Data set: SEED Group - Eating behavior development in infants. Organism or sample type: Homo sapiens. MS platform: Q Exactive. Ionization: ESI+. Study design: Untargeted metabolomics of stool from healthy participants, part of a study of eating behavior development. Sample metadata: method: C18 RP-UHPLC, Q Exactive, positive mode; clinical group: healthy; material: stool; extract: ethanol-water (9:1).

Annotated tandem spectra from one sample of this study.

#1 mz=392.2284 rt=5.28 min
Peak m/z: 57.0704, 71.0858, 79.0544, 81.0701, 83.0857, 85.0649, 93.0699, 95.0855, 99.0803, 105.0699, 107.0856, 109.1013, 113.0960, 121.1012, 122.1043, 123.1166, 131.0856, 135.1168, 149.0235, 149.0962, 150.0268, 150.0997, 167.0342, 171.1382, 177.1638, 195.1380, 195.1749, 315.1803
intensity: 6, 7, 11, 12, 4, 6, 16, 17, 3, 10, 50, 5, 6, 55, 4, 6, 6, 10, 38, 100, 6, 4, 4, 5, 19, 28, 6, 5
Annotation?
Likely formula C18H30O8 ([M+NH4]+, ion C18H34NO8+). (p = 0.97).
Peak assignments: 57.0704 C4H9+; 71.0858 C5H11+; 79.0544 C6H7+; 81.0701 C6H9+; 85.0649 C5H9O+; 93.0699 C7H9+; 95.0855 C7H11+; 105.0699 C8H9+; 107.0856 C8H11+; 109.1013 C8H13+; 113.0960 C7H13O+; 121.1012 C9H13+; 123.1166 C9H15+; 131.0856 C10H11+; 135.1168 C10H15+; 149.0235 C8H5O3+; 149.0962 C10H13O+; 171.1382 C10H19O2+; 177.1638 C13H21+; 195.1380 C12H19O2+; 195.1749 C13H23O+; 315.1803 C16H27O6+ (C2H7NO2 lost)

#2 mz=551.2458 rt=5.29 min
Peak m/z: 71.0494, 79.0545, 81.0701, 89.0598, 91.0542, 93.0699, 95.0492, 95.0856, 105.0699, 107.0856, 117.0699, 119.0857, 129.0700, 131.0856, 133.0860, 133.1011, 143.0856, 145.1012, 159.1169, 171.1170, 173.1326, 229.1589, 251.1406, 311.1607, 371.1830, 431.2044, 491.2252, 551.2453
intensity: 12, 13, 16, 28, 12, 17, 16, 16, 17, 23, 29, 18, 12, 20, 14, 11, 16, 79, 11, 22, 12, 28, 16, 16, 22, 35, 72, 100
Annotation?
Likely formula C26H40O11 ([M+Na]+, ion C26H40NaO11+). (p = 0.99).
Peak assignments: 71.0494 C4H7O+; 79.0545 C6H7+; 81.0701 C6H9+; 89.0598 C4H9O2+; 91.0542 C7H7+; 93.0699 C7H9+; 95.0492 C6H7O+; 95.0856 C7H11+; 105.0699 C8H9+; 107.0856 C8H11+; 117.0699 C9H9+; 119.0857 C9H11+; 129.0700 C10H9+; 131.0856 C10H11+; 143.0856 C11H11+; 145.1012 C11H13+; 159.1169 C12H15+; 171.1170 C13H15+; 173.1326 C13H17+; 229.1589 C16H21O+; 251.1406 C16H20NaO+; 311.1607 C18H24NaO3+; 371.1830 C20H28NaO5+; 491.2252 C24H36NaO9+ (C2H4O2 lost); 551.2453 precursor

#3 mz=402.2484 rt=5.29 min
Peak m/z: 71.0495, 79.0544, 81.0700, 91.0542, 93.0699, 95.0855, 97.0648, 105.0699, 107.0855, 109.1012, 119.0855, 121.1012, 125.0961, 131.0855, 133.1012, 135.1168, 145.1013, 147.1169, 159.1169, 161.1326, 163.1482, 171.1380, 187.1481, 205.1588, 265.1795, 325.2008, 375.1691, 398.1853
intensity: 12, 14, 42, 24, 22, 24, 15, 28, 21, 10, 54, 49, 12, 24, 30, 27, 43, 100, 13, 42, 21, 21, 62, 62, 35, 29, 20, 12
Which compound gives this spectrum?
Likely formula C20H32O7 ([M+NH4]+, ion C20H36NO7+). (p = 0.99).
Peak assignments: 71.0495 C4H7O+; 79.0544 C6H7+; 81.0700 C6H9+; 91.0542 C7H7+; 93.0699 C7H9+; 95.0855 C7H11+; 97.0648 C6H9O+; 105.0699 C8H9+; 107.0855 C8H11+; 109.1012 C8H13+; 119.0855 C9H11+; 121.1012 C9H13+; 125.0961 C8H13O+; 131.0855 C10H11+; 135.1168 C10H15+; 145.1013 C11H13+; 147.1169 C11H15+; 159.1169 C12H15+; 161.1326 C12H17+; 163.1482 C12H19+; 171.1380 C10H19O2+; 187.1481 C14H19+; 205.1588 C14H21O+; 265.1795 C16H25O3+; 325.2008 C18H29O5+ (C2H7NO2 lost)
